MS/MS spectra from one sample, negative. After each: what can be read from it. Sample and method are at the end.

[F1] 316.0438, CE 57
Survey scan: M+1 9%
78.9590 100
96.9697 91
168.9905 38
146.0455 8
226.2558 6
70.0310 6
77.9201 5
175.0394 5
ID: Ion C8H15NO10P-, likely [M-H]- of C8H16NO10P; structure open. RT = 8.8 min.
Assigned peaks: 168.9905: C3H6O6P- | 146.0455: C5H8NO4- | 96.9697: H2O4P- | 78.9590: O3P-

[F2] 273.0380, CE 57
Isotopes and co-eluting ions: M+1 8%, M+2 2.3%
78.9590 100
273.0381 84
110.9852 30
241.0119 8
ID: Ion C7H14O9P-, likely [M-H]- of C7H15O9P; structure open. RT = 9.5 min.
Ranked candidates for C7H15O9P [M-H]-: 0.48 COP(=O)(O)OC1C(O)C(O)C(O)C(O)C1O | 0.09 COP(=O)(O)OC1OC(CO)C(O)C(O)C1O | 0.04 COC1C(O)C(O)C(O)C(O)C1OP(=O)(O)O | 0.39 other
Assigned peaks: 273.0381: precursor | 241.0119: C6H10O8P- loss of CH4O | 110.9852: CH4O4P- | 78.9590: O3P-

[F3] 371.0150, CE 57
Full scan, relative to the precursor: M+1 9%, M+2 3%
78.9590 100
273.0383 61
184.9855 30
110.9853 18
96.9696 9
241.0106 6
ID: Ion C7H17O13P2-, likely [M-H]- of C7H18O13P2; structure open. RT = 9.6 min.
Assigned peaks: 273.0383: C7H14O9P- loss of H3PO4 | 184.9855: C3H6O7P- | 110.9853: CH4O4P- | 96.9696: H2O4P- | 78.9590: O3P-

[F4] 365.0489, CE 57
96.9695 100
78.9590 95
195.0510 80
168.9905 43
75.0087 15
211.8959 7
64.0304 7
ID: The ion is C9H18O13P-. RT = 8.8 min.
Assigned peaks: 195.0510: C6H11O7- | 168.9905: C3H6O6P- | 96.9695: H2O4P- | 78.9590: O3P- | 75.0087: C2H3O3-

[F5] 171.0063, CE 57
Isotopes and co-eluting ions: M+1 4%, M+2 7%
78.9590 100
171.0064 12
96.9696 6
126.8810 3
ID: Ion C3H8O6P-, likely [M-H]- of C3H9O6P; structure open. RT = 8.9 min.
Ranked candidates for C3H9O6P [M-H]-: 0.32 Glycerol 3-phosphate, O=P(O)(O)OCC(O)CO | 0.13 Glycerol 2-phosphate, O=P(O)(O)OC(CO)CO | 0.03 1,1-dihydroxypropan-2-yl dihydrogen phosphate, CC(OP(=O)(O)O)C(O)O | 0.52 other
Assigned peaks: 171.0064: precursor | 96.9696: H2O4P- loss of C3H6O2 | 78.9590: O3P- loss of C3H8O3

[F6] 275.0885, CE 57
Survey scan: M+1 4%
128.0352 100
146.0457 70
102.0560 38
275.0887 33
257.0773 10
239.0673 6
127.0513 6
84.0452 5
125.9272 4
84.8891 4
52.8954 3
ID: The ion is C10H15N2O7-. Class: Carboxylic acids and derivatives. RT = 9.4 min.
Assigned peaks: 275.0887: precursor | 257.0773: C10H13N2O6- loss of H2O | 239.0673: C10H11N2O5- loss of 2 H2O | 146.0457: C5H8NO4- | 128.0352: C5H6NO3- | 127.0513: C5H7N2O2- | 102.0560: C4H8NO2- | 84.0452: C4H6NO-

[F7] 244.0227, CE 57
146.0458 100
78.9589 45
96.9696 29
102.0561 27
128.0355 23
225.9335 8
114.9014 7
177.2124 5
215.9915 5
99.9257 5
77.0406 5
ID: Best ion formula, uncertain: C5H11NO8P-. Class: Carboxylic acids and derivatives. RT = 8.8 min.
Assigned peaks: 215.9915: C3H7NO8P- loss of C2H4 | 146.0458: C5H8NO4- loss of H3PO4 | 128.0355: C5H6NO3- | 102.0561: C4H8NO2- | 96.9696: H2O4P- | 78.9589: O3P-

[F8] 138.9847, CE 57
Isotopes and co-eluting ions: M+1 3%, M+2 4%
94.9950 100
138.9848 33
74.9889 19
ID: Ion C3HF2O4-, likely [M-H]- of C3H2F2O4; structure open. RT = 8.8 min.
Ranked candidates for C3H2F2O4 [M-H]-: 0.45 2,2-difluoropropanedioic acid, O=C(O)C(F)(F)C(=O)O | 0.55 other
Assigned peaks: 138.9848: precursor | 94.9950: C2HF2O2- loss of CO2 | 74.9889: C2FO2- loss of CHFO2

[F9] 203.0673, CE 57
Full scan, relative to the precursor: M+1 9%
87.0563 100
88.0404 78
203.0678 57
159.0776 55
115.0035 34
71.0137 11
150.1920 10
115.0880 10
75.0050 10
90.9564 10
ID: The ion is C7H11N2O5-. RT = 9.0 min.
Assigned peaks: 203.0678: precursor | 159.0776: C6H11N2O3- loss of CO2 | 115.0880: C5H11N2O- loss of C2O4 | 115.0035: C4H3O4- loss of C3H8N2O | 88.0404: C3H6NO2- | 87.0563: C3H7N2O- | 71.0137: C3H3O2-

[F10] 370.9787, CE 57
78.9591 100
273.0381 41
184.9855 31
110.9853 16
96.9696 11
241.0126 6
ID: The ion is C6H13O14P2-. RT = 9.6 min.
Assigned peaks: 184.9855: C3H6O7P- | 110.9853: CH4O4P- | 96.9696: H2O4P- | 78.9591: O3P-

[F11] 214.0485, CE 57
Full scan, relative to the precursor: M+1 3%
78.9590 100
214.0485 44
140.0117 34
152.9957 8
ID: The ion is C5H13NO6P-. Class: Glycerophospholipids. RT = 8.9 min.
Assigned peaks: 214.0485: precursor | 152.9957: C3H6O5P- loss of C2H7NO | 140.0117: C2H7NO4P- loss of C3H6O2 | 78.9590: O3P-

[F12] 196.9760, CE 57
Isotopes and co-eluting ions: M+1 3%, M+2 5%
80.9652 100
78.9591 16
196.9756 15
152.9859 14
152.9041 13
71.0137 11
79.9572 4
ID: The ion is C4H5O7S-. RT = 8.7 min.
Assigned peaks: 196.9756: precursor | 152.9859: C3H5O5S- loss of CO2 | 80.9652: HO3S- | 71.0137: C3H3O2-

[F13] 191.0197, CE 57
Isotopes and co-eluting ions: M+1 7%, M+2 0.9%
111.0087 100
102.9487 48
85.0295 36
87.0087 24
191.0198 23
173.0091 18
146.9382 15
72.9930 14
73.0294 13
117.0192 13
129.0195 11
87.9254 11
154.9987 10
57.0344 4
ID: Ion C6H7O7-, likely [M-H]- of C6H8O7; structure open. Class: Carboxylic acids and derivatives. RT = 8.8 min.
Ranked candidates for C6H8O7 [M-H]-: 0.28 Citric acid, O=C(O)CC(O)(CC(=O)O)C(=O)O | 0.14 Isocitric acid, O=C(O)CC(C(=O)O)C(O)C(=O)O | 0.03 2-(dioxiran-3-ylmethyl)-2-hydroxybutanedioic acid, O=C(O)CC(O)(CC1OO1)C(=O)O | 0.55 other
Assigned peaks: 191.0198: precursor | 173.0091: C6H5O6- loss of H2O | 129.0195: C5H5O4- loss of CH2O3 | 117.0192: C4H5O4- loss of C2H2O3 | 111.0087: C5H3O3- loss of CH4O4 | 87.0087: C3H3O3- | 85.0295: C4H5O2- | 73.0294: C3H5O2- | 72.9930: C2HO3-

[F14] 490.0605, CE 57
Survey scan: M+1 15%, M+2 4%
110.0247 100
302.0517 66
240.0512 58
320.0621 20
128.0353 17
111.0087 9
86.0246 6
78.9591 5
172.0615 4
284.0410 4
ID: Ion C14H21NO16P-; neutral C14H22NO16P, RDBE 5; structure open. RT = 8.7 min.
Assigned peaks: 320.0621: C11H14NO10- | 302.0517: C11H12NO9- | 240.0512: C10H10NO6- | 172.0615: C7H10NO4- | 128.0353: C5H6NO3- | 111.0087: C5H3O3- | 110.0247: C5H4NO2- | 86.0246: C3H4NO2- | 78.9591: O3P-

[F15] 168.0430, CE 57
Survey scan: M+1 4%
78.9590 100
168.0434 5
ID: Ion C4H11NO4P-, likely [M-H]- of C4H12NO4P; structure open. RT = 9.5 min.
Ranked candidates for C4H12NO4P [M-H]-: 0.46 Demanyl phosphate, CN(C)CCOP(=O)(O)O | 0.09 2-(ethylamino)ethyl dihydrogen phosphate, CCNCCOP(=O)(O)O | 0.03 (2-amino-2-methylpropyl) dihydrogen phosphate, CC(C)(N)COP(=O)(O)O | 0.42 other
Assigned peaks: 168.0434: precursor | 78.9590: O3P- loss of C4H11NO

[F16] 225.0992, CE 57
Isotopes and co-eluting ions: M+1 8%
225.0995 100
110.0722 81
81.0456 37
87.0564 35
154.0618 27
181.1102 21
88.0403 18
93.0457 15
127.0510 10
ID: Ion C9H13N4O3-, likely [M-H]- of C9H14N4O3; structure open. RT = 9.6 min.
Ranked candidates for C9H14N4O3 [M-H]-: 0.42 Alanylhistidine, CC(N)C(=O)NC(Cc1cnc[nH]1)C(=O)O | 0.34 Carnosine, NCCC(=O)NC(Cc1cnc[nH]1)C(=O)O | 0.24 other
Assigned peaks: 225.0995: precursor | 181.1102: C8H13N4O- loss of CO2 | 154.0618: C6H8N3O2- loss of C3H5NO | 127.0510: C5H7N2O2- loss of C4H6N2O | 110.0722: C5H8N3- | 93.0457: C5H5N2- | 88.0403: C3H6NO2- | 87.0564: C3H7N2O- | 81.0456: C4H5N2-

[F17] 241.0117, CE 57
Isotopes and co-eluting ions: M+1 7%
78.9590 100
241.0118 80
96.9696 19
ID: Ion C6H10O8P-, likely [M-H]- of C6H11O8P; structure open. RT = 9.5 min.
Ranked candidates for C6H11O8P [M-H]-: 0.41 Inositol cyclic phosphate, O=P1(O)OC2C(O)C(O)C(O)C(O)C2O1 | 0.04 O=C1COP(=O)(O)OCC(O)C(O)C1O | 0.03 O=P1(O)OC2OC(C(O)CO)C(O)C2O1 | 0.52 other
Assigned peaks: 241.0118: precursor | 96.9696: H2O4P- | 78.9590: O3P-

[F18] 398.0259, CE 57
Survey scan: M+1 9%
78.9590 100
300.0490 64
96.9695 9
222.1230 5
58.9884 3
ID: Ion C8H18NO13P2-, likely [M-H]- of C8H19NO13P2; structure open. RT = 9.4 min.
Assigned peaks: 300.0490: C8H15NO9P- loss of H3PO4 | 96.9695: H2O4P- | 78.9590: O3P-

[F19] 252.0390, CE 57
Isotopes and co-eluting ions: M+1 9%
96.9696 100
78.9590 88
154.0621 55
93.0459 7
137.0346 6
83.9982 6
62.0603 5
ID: Best ion formula, uncertain: C6H11N3O6P-. RT = 9.4 min.
Assigned peaks: 154.0621: C6H8N3O2- loss of H3PO4 | 96.9696: H2O4P- | 93.0459: C5H5N2- | 78.9590: O3P- | 62.0603: C2H8NO-

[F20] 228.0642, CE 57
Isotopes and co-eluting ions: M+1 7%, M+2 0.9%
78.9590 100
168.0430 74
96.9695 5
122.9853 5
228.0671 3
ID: The ion is C6H15NO6P-. RT = 9.1 min.
Assigned peaks: 168.0430: C4H11NO4P- loss of C2H4O2 | 122.9853: C2H4O4P- | 96.9695: H2O4P- | 78.9590: O3P-

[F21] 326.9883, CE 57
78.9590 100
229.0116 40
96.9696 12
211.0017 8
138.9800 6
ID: Ion C5H13O12P2-, likely [M-H]- of C5H14O12P2; structure open. RT = 9.2 min.
Ranked candidates for C5H14O12P2 [M-H]-: 0.06 O=P(O)(O)OCC(O)C(O)C(O)(O)COP(=O)(O)O | 0.05 O=P(O)(O)OCC(O)C(O)C(O)C(O)OP(=O)(O)O (in silico) | 0.89 other
Assigned peaks: 229.0116: C5H10O8P- loss of H3PO4 | 138.9800: C2H4O5P- | 96.9696: H2O4P- | 78.9590: O3P-

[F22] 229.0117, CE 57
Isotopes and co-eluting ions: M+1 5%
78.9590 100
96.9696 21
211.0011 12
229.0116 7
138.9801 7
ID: The ion is C5H10O8P-. RT = 9.1 min.
Assigned peaks: 229.0116: precursor | 211.0011: C5H8O7P- loss of H2O | 138.9801: C2H4O5P- loss of C3H6O3 | 96.9696: H2O4P- | 78.9590: O3P-

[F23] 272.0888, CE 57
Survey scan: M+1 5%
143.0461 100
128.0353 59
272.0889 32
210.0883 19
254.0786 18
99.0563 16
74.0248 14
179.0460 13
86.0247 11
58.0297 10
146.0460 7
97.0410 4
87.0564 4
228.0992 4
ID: The ion is C10H14N3O6-. RT = 9.1 min.
Assigned peaks: 272.0889: precursor | 254.0786: C10H12N3O5- loss of H2O | 210.0883: C9H12N3O3- loss of CH2O3 | 179.0460: C8H7N2O3- loss of C2H7NO3 | 146.0460: C5H8NO4- | 143.0461: C5H7N2O3- | 128.0353: C5H6NO3- | 99.0563: C4H7N2O- | 97.0410: C4H5N2O- | 86.0247: C3H4NO2- | 74.0248: C2H4NO2- | 58.0297: C2H4NO-

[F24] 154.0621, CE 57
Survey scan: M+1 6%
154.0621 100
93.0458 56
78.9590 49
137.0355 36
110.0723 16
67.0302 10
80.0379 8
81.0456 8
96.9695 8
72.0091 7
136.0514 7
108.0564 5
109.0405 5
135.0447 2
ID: The ion is C6H8N3O2-. RT = 9.5 min.
Assigned peaks: 154.0621: precursor | 137.0355: C6H5N2O2- loss of NH3 | 136.0514: C6H6N3O- loss of H2O | 110.0723: C5H8N3- loss of CO2 | 109.0405: C5H5N2O- loss of CH3NO | 108.0564: C5H6N3- loss of CH2O2 | 93.0458: C5H5N2- loss of CH3NO2 | 81.0456: C4H5N2- loss of C2H3NO2 | 80.0379: C4H4N2-• | 72.0091: C2H2NO2- loss of C4H6N2 | 67.0302: C3H3N2- loss of C3H5NO2

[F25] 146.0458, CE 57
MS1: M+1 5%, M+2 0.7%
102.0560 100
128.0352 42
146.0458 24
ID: [M-H]- of C5H9NO4: glutamic acid, NC(CCC(=O)O)C(=O)O. RT = 8.8 min.
Ranked candidates for C5H9NO4 [M-H]-: 0.96 glutamic acid, NC(CCC(=O)O)C(=O)O | 0.04 other
Assigned peaks: 146.0458: precursor | 128.0352: C5H6NO3- loss of H2O | 102.0560: C4H8NO2- loss of CO2

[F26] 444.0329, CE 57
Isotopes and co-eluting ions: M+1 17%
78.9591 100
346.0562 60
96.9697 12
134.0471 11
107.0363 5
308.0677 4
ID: Ion C10H16N5O11P2-, likely [M-H]- of C10H17N5O11P2; structure open. RT = 9.0 min.
Ranked candidates for C10H17N5O11P2 [M-H]-: 0.12 Nc1ncnc2c1NC(O)N2C1OC(COP(=O)(O)OP(=O)(O)O)C(O)C1O | 0.09 NC1=NC(OP(=O)(O)O)c2ncn(C3OC(COP(=O)(O)O)C(O)C3O)c2N1 (in silico) | 0.08 N=C1Nc2c(ncn2C2OC(COP(=O)(O)OP(=O)(O)O)C(O)C2O)C(O)N1 | 0.71 other
Assigned peaks: 346.0562: C10H13N5O7P- loss of H3PO4 | 134.0471: C5H4N5- | 107.0363: C4H3N4- | 96.9697: H2O4P- | 78.9591: O3P-

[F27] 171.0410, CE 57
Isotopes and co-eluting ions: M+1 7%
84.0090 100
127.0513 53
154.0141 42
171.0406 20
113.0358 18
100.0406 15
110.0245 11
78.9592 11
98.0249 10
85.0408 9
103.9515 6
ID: Ion C6H7N2O4-, likely [M-H]- of C6H8N2O4; structure open. RT = 9.5 min.
Ranked candidates for C6H8N2O4 [M-H]-: 0.24 2-amino-3-(5-oxo-2H-1,2-oxazol-3-yl)propanoic acid, NC(Cc1cc(=O)o[nH]1)C(=O)O | 0.21 (3-amino-2,5-dioxopyrrolidin-1-yl)acetic acid, NC1CC(=O)N(CC(=O)O)C1=O | 0.09 BIOYA, NC(Cn1ccc(=O)o1)C(=O)O | 0.05 3-(5-oxoisoxazolin-4-yl)-L-alanine, NC(Cc1c[nH]oc1=O)C(=O)O | 0.04 2-amino-3-(4-oxo-1,2-oxazol-3-yl)propanoic acid, NC(CC1=NOCC1=O)C(=O)O | 0.37 other
Assigned peaks: 171.0406: precursor | 154.0141: C6H4NO4- loss of NH3 | 127.0513: C5H7N2O2- loss of CO2 | 113.0358: C4H5N2O2- loss of C2H2O2 | 110.0245: C5H4NO2- loss of CH3NO2 | 100.0406: C4H6NO2- loss of C2HNO2 | 98.0249: C4H4NO2- loss of C2H3NO2 | 85.0408: C3H5N2O- loss of C3H2O3 | 84.0090: C3H2NO2- loss of C3H5NO2

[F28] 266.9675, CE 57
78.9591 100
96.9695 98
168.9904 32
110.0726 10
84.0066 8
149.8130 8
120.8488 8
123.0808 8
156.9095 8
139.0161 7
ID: The ion is C3H9O10P2-. RT = 8.7 min.
Assigned peaks: 168.9904: C3H6O6P- loss of H3PO4 | 96.9695: H2O4P- | 78.9591: O3P-

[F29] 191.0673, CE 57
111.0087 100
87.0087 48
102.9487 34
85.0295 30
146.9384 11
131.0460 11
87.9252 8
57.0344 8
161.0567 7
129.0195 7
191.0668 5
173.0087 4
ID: The ion is C6H11N2O5-. Class: Carboxylic acids and derivatives. RT = 9.4 min.
Assigned peaks: 191.0668: precursor | 161.0567: C5H9N2O4- loss of CH2O | 131.0460: C4H7N2O3- loss of C2H4O2 | 129.0195: C5H5O4- loss of CH6N2O | 111.0087: C5H3O3- loss of CH8N2O2 | 87.0087: C3H3O3- | 85.0295: C4H5O2- | 57.0344: C3H5O-

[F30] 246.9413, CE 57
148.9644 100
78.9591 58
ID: Ion C3H5O9P2-, likely [M-H]- of C3H6O9P2; structure open. RT = 9.1 min.
Ranked candidates for C3H6O9P2 [M-H]-: 0.22 2-[hydroxy(phosphonooxy)phosphoryl]oxyprop-2-enoic acid, C=C(OP(=O)(O)OP(=O)(O)O)C(=O)O | 0.04 cDPG, O=C(O)C1COP(=O)(O)OP(=O)(O)O1 | 0.74 other
Assigned peaks: 148.9644: C3H2O5P- loss of H3PO4 | 78.9591: O3P-

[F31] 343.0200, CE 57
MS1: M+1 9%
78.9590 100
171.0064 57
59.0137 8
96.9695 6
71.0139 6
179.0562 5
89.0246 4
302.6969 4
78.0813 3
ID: Best ion formula, uncertain: C6H17O12P2-. RT = 9.0 min.
Assigned peaks: 179.0562: C6H11O6- | 171.0064: C3H8O6P- | 96.9695: H2O4P- | 89.0246: C3H5O3- | 78.9590: O3P- | 71.0139: C3H3O2- | 59.0137: C2H3O2-

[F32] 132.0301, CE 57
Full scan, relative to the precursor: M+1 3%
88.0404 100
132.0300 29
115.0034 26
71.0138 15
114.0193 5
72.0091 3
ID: [M-H]- of C4H7NO4: Aspartic acid, NC(CC(=O)O)C(=O)O. Class: Carboxylic acids and derivatives. RT = 9.2 min.
Ranked candidates for C4H7NO4 [M-H]-: 0.97 Aspartic acid, NC(CC(=O)O)C(=O)O | 0.03 other
Assigned peaks: 132.0300: precursor | 115.0034: C4H3O4- loss of NH3 | 114.0193: C4H4NO3- loss of H2O | 88.0404: C3H6NO2- loss of CO2 | 71.0138: C3H3O2- loss of CH3NO2

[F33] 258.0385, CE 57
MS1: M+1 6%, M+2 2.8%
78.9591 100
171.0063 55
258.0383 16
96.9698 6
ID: The ion is C6H13NO8P-. Class: Glycerophospholipids. RT = 9.6 min.
Assigned peaks: 258.0383: precursor | 171.0063: C3H8O6P- loss of C3H5NO2 | 96.9698: H2O4P- | 78.9591: O3P-

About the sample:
Sample origin: Homo sapiens; Rickettsia parkeri
Instrument: Thermo Q Exactive HF hybrid Orbitrap
Treatment: Rickettsia parkeri infection
Material: A549 cells
Time: 4 days
Strain: A549
This injection: genotype: Rickettsia parkeri & human
Data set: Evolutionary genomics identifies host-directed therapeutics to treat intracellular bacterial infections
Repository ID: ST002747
